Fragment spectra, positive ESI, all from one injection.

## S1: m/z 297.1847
> 109.1011 43 C8H13+ (loss of C12H12O2)
> 147.0802 6 C10H11O+ (loss of C10H14O)
> 161.0957 7 C11H13O+ (loss of C9H12O)
> 187.1110 3
> 199.1116 5 C14H15O+ (loss of C6H10O)
> 201.1271 5 C14H17O+ (loss of C6H8O)
> 213.1267 7 C15H17O+ (loss of C5H8O)
> 227.1434 5 C16H19O+ (loss of C4H6O)
> 241.1949 3
> 269.1898 100 C19H25O+ (loss of CO)
> 297.1844 33 precursor
Ion formula C20H25O2+; adduct and structure open. Class: Prenol lipids. (p = 1.00). Eluted at 6.3 min.

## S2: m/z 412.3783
> 62.0604 15 C2H8NO+
> 81.0698 5 C6H9+
> 85.0647 6 C5H9O+
> 102.0912 18 C5H12NO+
> 123.1164 4 C9H15+
> 255.2317 56 C16H31O2+ (loss of C9H19NO)
> 272.2585 13 C16H34NO2+ (loss of C9H16O)
> 312.2892 81 C19H38NO2+ (loss of C6H12O)
> 412.3782 100 precursor
Ion C25H50NO3+, likely [M+H]+ of C25H49NO3; structure open. Class: Fatty Acyls. (p = 0.90). Eluted at 6.6 min.
Candidates for C25H49NO3 [M+H]+, with the chance of each: 0.18 CCCCCCCCCCCCCC(=O)OCCN1C(C)(C)CC(O)CC1(C)C (in silico) | 0.82 something else

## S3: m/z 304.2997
> 58.0656 13 C3H8N+
> 71.9183 2
> 91.0541 65 C7H7+
> 212.2370 32 C14H30N+ (loss of C7H8)
> 304.2997 100 precursor
[M]+ of C21H38N: Benzododecinium, CCCCCCCCCCCC[N+](C)(C)Cc1ccccc1, or an isomer much like it. Class: Benzene and substituted derivatives. (p = 0.97). Eluted at 6.4 min.
Candidates for C21H38N [M]+, with the chance of each: 0.97 Benzododecinium, CCCCCCCCCCCC[N+](C)(C)Cc1ccccc1 | 0.03 something else

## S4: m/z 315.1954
> 109.1011 35 C8H13+
> 147.0803 3
> 161.0959 3
> 173.0961 3
> 187.1115 6 C13H15O+ (loss of C7H12O2)
> 189.0910 4
> 199.1115 5 C14H15O+ (loss of C6H12O2)
> 201.1270 5 C14H17O+ (loss of C6H10O2)
> 213.1270 4 C15H17O+ (loss of C5H10O2)
> 227.1433 3
> 269.1896 100 C19H25O+ (loss of CH2O2)
> 297.1844 56 C20H25O2+ (loss of H2O)
> 315.1957 10 precursor
Ion C20H27O3+, likely [M+H]+ of C20H26O3; structure open. (p = 0.70). Eluted at 6.0 min.
Candidates for C20H26O3 [M+H]+, with the chance of each: 0.07 CC(C)c1ccc2c(c1)C(=O)CC1C(C)(C(=O)O)CCCC21C | 0.03 12-Oxograndiflorenic acid, C=C1CC23CCC4C(C)(C(=O)O)CCCC4(C)C2=CC(=O)C1C3 | 0.90 something else

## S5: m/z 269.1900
> 67.0545 4 C5H7+
> 69.0699 4 C5H9+
> 95.0855 6 C7H11+ (loss of C12H14O)
> 109.1010 67 C8H13+ (loss of C11H12O)
> 133.1007 4 C10H13+ (loss of C9H12O)
> 147.0801 7 C10H11O+ (loss of C9H14)
> 161.0955 11 C11H13O+ (loss of C8H12)
> 187.1107 7 C13H15O+ (loss of C6H10)
> 199.1109 10 C14H15O+ (loss of C5H10)
> 201.1275 4 C14H17O+ (loss of C5H8)
> 213.1266 8 C15H17O+ (loss of C4H8)
> 227.1427 5 C16H19O+ (loss of C3H6)
> 241.1949 6 C18H25+ (loss of CO)
> 269.1891 100 precursor
Ion formula C19H25O+; adduct and structure open. (p = 0.99). Eluted at 6.0 min.

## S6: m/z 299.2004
> 58.9554 6
> 95.0854 8 C7H11+
> 109.1011 7 C8H13+ (loss of C12H14O2)
> 121.1012 8 C9H13+ (loss of C11H14O2)
> 175.0750 22 C11H11O2+ (loss of C9H16)
> 177.0914 18 C11H13O2+ (loss of C9H14)
> 189.0912 11 C12H13O2+ (loss of C8H14)
> 253.1932 8
> 271.2065 9 C19H27O+ (loss of CO)
> 281.1901 13 C20H25O+ (loss of H2O)
> 299.1999 100 precursor
Ion formula C20H27O2+; adduct and structure open. (p = 1.00). Eluted at 5.8 min.

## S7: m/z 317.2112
> 95.0855 3
> 105.0698 3
> 109.1011 5 C8H13+
> 119.0856 3
> 121.1014 4
> 175.0752 18 C11H11O2+ (loss of C9H18O)
> 177.0909 19 C11H13O2+ (loss of C9H16O)
> 189.0904 9 C12H13O2+ (loss of C8H16O)
> 281.1900 9 C20H25O+ (loss of 2 H2O)
> 299.2003 100 C20H27O2+ (loss of H2O)
> 317.2104 19 precursor
Ion formula C20H29O3+; adduct and structure open. (p = 1.00). Eluted at 5.8 min.

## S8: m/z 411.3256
> 83.0855 15 C6H11+
> 93.0696 15 C7H9+
> 97.0648 21 C6H9O+
> 97.1011 17 C7H13+
> 107.0854 23 C8H11+
> 109.1011 94 C8H13+
> 127.1116 46 C8H15O+
> 135.1167 99 C10H15+
> 153.1273 100 C10H17O+
> 283.2057 13 C20H27O+ (loss of C8H16O)
> 309.2208 18 C22H29O+ (loss of C6H14O)
> 323.2361 11 C23H31O+ (loss of C5H12O)
> 393.3153 26 C28H41O+ (loss of H2O)
> 411.3251 69 precursor
Ion formula C28H43O2+; adduct and structure open. (p = 0.99). Eluted at 6.4 min.

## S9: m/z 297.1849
> 109.1011 49 C8H13+ (loss of C12H12O2)
> 147.0804 7 C10H11O+ (loss of C10H14O)
> 161.0961 6 C11H13O+ (loss of C9H12O)
> 187.1117 4
> 199.1114 7 C14H15O+ (loss of C6H10O)
> 201.1273 5 C14H17O+ (loss of C6H8O)
> 213.1270 7 C15H17O+ (loss of C5H8O)
> 227.1429 5 C16H19O+ (loss of C4H6O)
> 241.1951 4
> 269.1898 100 C19H25O+ (loss of CO)
> 297.1845 28 precursor
Ion formula C20H25O2+; adduct and structure open. Class: Prenol lipids. (p = 1.00). Eluted at 6.0 min.

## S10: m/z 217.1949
> 80.9478 10
> 81.0701 6 C6H9+ (loss of C10H16)
> 93.0699 6 C7H9+ (loss of C9H16)
> 95.0855 20 C7H11+ (loss of C9H14)
> 107.0854 15 C8H11+ (loss of C8H14)
> 109.1011 21 C8H13+ (loss of C8H12)
> 119.0853 4 C9H11+ (loss of C7H14)
> 121.1009 15 C9H13+ (loss of C7H12)
> 123.1167 7 C9H15+ (loss of C7H10)
> 133.1008 6 C10H13+ (loss of C6H12)
> 135.1166 13 C10H15+ (loss of C6H10)
> 147.1165 14 C11H15+ (loss of C5H10)
> 161.1324 15 C12H17+ (loss of C4H8)
> 217.1950 100 precursor
Ion formula C16H25+; adduct and structure open. (p = 1.00). Eluted at 6.6 min.

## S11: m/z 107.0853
> 56.9652 5
> 65.0390 8 C5H5+ (loss of C3H6)
> 79.0543 16 C6H7+ (loss of C2H4)
> 91.0542 100 C7H7+ (loss of CH4)
> 105.0698 37
> 107.0855 94 precursor
Ion formula C8H11+; adduct and structure open. (p = 1.00). Eluted at 5.6 min.
Candidates for C8H12O [M+H-H2O]+, with the chance of each: 0.07 2,5-dimethylcyclohexa-2,4-dien-1-ol, CC1=CC=C(C)C(O)C1 | 0.06 1,5-dimethylcyclohexa-2,4-dien-1-ol, CC1=CC=CC(C)(O)C1 | 0.05 1,4-dimethylcyclohexa-2,4-dien-1-ol, CC1=CCC(C)(O)C=C1 | 0.82 something else

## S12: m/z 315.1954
> 109.1011 20 C8H13+
> 123.1172 5 C9H15+ (loss of C11H12O3)
> 168.9050 5
> 189.0911 7 C12H13O2+ (loss of C8H14O)
> 236.2195 6
> 269.1896 100 C19H25O+ (loss of CH2O2)
> 297.1846 53 C20H25O2+ (loss of H2O)
> 315.1950 51 precursor
Ion C20H27O3+, likely [M+H]+ of C20H26O3; structure open. (p = 0.90). Eluted at 6.4 min.

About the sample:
Source given for the study: environmental samples
Mass spectrometer: Q Exactive
Material: soil
Method: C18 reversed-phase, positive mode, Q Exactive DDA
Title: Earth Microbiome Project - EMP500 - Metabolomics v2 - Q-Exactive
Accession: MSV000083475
